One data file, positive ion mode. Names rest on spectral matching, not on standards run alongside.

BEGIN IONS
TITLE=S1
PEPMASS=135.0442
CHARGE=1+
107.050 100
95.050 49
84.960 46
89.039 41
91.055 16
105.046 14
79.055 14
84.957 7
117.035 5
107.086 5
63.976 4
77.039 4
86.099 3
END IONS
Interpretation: Ion formula C8H7O2+; adduct and structure open. Another ion of the same compound would help confirm this. RT = 1.5 min.
Peak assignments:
- 117.035 C8H5O+ loss of H2O
- 107.050 C7H7O+ loss of CO
- 91.055 C7H7+ loss of CO2
- 89.039 C7H5+ loss of CH2O2
- 79.055 C6H7+ loss of C2O2

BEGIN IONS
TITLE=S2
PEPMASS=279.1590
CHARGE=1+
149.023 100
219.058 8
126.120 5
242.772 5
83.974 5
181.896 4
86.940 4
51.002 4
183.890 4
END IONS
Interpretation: C16H23O4+; most likely C16H22O4 as [M+H]+. No structure assigned. Class: Benzene and substituted derivatives. RT = 1.3 min.
Peak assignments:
- 149.023 C8H5O3+
Candidates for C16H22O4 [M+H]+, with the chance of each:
- Dibutyl phthalate, CCCCOC(=O)c1ccccc1C(=O)OCCCC, p=0.32
- Octyl hydrogen phthalate, CCCCCCCCOC(=O)c1ccccc1C(=O)O, p=0.06
- Diisobutyl phthalate, CC(C)COC(=O)c1ccccc1C(=O)OCC(C)C, p=0.06
- MEHP, CCCCC(CC)COC(=O)c1ccccc1C(=O)O, p=0.04
- other, p=0.52

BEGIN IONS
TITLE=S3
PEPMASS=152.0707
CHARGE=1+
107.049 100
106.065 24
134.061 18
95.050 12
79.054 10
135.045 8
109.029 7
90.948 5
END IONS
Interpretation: Ion formula C8H10NO2+; adduct and structure open. RT = 1.6 min.
Peak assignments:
- 109.029 C6H5O2+ loss of C2H5N
- 107.049 C7H7O+ loss of CH3NO
- 106.065 C7H8N+ loss of CH2O2
- 95.050 C6H7O+ loss of C2H3NO
- 79.054 C6H7+ loss of C2H3NO2

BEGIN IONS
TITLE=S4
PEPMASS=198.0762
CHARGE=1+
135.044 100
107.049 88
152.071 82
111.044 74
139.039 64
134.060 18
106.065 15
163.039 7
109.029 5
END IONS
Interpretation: Putatively dopa (C9H11NO4, [M+H]+): NC(Cc1ccc(O)c(O)c1)C(=O)O Isomers are not excluded. RT = 1.6 min.
Peak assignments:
- 163.039 C9H7O3+ loss of H2O + NH3
- 152.071 C8H10NO2+ loss of CH2O2
- 139.039 C7H7O3+ loss of C2H5NO
- 135.044 C8H7O2+ loss of CH5NO2
- 134.060 C8H8NO+ loss of CH2O2 + H2O
- 111.044 C6H7O2+ (piece *c1ccc(O)c(O)c1)
- 109.029 C6H5O2+ (piece *c1ccc(O)c(O)c1)
- 107.049 C7H7O+ hydroxybenzyl
- 106.065 C7H8N+ loss of C2H4O4

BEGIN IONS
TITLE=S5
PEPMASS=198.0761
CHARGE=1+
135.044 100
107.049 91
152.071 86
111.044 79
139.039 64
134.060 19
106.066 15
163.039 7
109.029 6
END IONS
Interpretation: C9H11NO4, seen as [M+H]+. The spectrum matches dopa, NC(Cc1ccc(O)c(O)c1)C(=O)O (MSI level 2). RT = 1.4 min.
Peak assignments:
- 163.039 C9H7O3+ loss of H2O + NH3
- 152.071 C8H10NO2+ loss of CH2O2
- 139.039 C7H7O3+ loss of C2H5NO
- 135.044 C8H7O2+ loss of CH5NO2
- 134.060 C8H8NO+ loss of CH2O2 + H2O
- 111.044 C6H7O2+ (piece *c1ccc(O)c(O)c1)
- 109.029 C6H5O2+ (piece *c1ccc(O)c(O)c1)
- 107.049 C7H7O+ hydroxybenzyl
- 106.066 C7H8N+ loss of C2H4O4

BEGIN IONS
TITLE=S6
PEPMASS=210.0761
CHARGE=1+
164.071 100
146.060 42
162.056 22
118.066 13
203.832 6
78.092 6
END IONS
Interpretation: C10H12NO4+; most likely C10H11NO4 as [M+H]+. No structure assigned. RT = 1.2 min.
Peak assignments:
- 164.071 C9H10NO2+ loss of CH2O2
- 162.056 C9H8NO2+ loss of CH4O2
- 146.060 C9H8NO+ loss of CH2O2 + H2O
- 118.066 C8H8N+ loss of C2H4O4

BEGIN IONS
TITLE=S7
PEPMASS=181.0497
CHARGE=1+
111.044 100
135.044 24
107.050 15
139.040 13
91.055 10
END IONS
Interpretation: C9H9O4+; most likely C9H8O4 as [M+H]+. No structure assigned. RT = 1.6 min.
Peak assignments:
- 135.044 C8H7O2+ loss of CH2O2
- 111.044 C6H7O2+ loss of C3H2O2
- 107.050 C7H7O+ loss of C2H2O3
- 91.055 C7H7+ loss of C2H2O4

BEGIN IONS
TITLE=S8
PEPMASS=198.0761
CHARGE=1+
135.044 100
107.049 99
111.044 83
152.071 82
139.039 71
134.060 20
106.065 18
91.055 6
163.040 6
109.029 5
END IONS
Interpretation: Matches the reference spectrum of dopa. Formula C9H11NO4, ion [M+H]+, structure NC(Cc1ccc(O)c(O)c1)C(=O)O. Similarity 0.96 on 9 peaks. RT = 1.6 min.
Peak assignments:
- 152.071 C8H10NO2+ loss of CH2O2
- 139.039 C7H7O3+ loss of C2H5NO
- 135.044 C8H7O2+ loss of CH5NO2
- 134.060 C8H8NO+ loss of CH2O2 + H2O
- 111.044 C6H7O2+ (piece *c1ccc(O)c(O)c1)
- 107.049 C7H7O+ hydroxybenzyl
- 106.065 C7H8N+ loss of C2H4O4
- 91.055 C7H7+ benzyl/tropylium

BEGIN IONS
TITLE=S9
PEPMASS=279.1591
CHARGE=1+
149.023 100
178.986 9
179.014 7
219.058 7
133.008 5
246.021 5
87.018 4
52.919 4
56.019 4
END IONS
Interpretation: C16H23O4+; most likely C16H22O4 as [M+H]+. No structure assigned. Class: Benzene and substituted derivatives. RT = 2.2 min.
Peak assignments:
- 149.023 C8H5O3+
Candidates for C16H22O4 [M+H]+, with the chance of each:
- Diisobutyl phthalate, CC(C)COC(=O)c1ccccc1C(=O)OCC(C)C, p=0.30
- Octyl hydrogen phthalate, CCCCCCCCOC(=O)c1ccccc1C(=O)O, p=0.06
- Dibutyl phthalate, CCCCOC(=O)c1ccccc1C(=O)OCCCC, p=0.06
- other, p=0.58

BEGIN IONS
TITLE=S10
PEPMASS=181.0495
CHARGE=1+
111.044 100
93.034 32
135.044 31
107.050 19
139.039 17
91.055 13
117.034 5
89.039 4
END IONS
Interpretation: C9H9O4+; most likely C9H8O4 as [M+H]+. No structure assigned. RT = 1.4 min.
Peak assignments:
- 139.039 C7H7O3+ loss of C2H2O
- 135.044 C8H7O2+ loss of CH2O2
- 117.034 C8H5O+ loss of CH2O2 + H2O
- 111.044 C6H7O2+ loss of C3H2O2
- 107.050 C7H7O+ loss of C2H2O3
- 93.034 C6H5O+ loss of C3H4O3
- 91.055 C7H7+ loss of C2H2O4
- 89.039 C7H5+ loss of C2H4O4

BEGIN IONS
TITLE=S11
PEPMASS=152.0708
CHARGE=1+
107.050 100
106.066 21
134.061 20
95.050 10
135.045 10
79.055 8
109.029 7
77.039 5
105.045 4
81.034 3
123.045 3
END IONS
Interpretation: Ion formula C8H10NO2+; adduct and structure open. Possibly formed in the source. RT = 1.5 min.
Peak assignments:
- 109.029 C6H5O2+ loss of C2H5N
- 107.050 C7H7O+ loss of CH3NO
- 106.066 C7H8N+ loss of CH2O2
- 95.050 C6H7O+ loss of C2H3NO
- 79.055 C6H7+ loss of C2H3NO2
- 77.039 C6H5+ loss of C2H5NO2

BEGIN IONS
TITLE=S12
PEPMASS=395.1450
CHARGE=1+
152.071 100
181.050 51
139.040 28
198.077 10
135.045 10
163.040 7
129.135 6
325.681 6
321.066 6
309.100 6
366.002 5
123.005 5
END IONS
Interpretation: Ion formula C18H23N2O8+; adduct and structure open. RT = 1.6 min.
Peak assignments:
- 181.050 C9H9O4+
- 163.040 C9H7O3+
- 152.071 C8H10NO2+
- 135.045 C8H7O2+
Candidates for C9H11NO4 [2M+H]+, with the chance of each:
- dopa, NC(Cc1ccc(O)c(O)c1)C(=O)O, p=0.30
- 2-amino-3-(2,4-dihydroxyphenyl)propanoic acid, NC(Cc1ccc(O)cc1O)C(=O)O, p=0.11
- 2-amino-2-(2,5-dihydroxyphenyl)propanoic acid, CC(N)(C(=O)O)c1cc(O)ccc1O, p=0.04
- NC(Cc1cccc(O)c1O)C(=O)O, p=0.04
- 3-amino-2-(3,4-dihydroxyphenyl)propanoic acid, NCC(C(=O)O)c1ccc(O)c(O)c1, p=0.03
- other, p=0.48

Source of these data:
Mass spectrometer: Thermo Fusion
This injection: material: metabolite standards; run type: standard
Project: THSTI Mass Spectral Library for Metabolomics
Tags: metabolomics, standards
Repository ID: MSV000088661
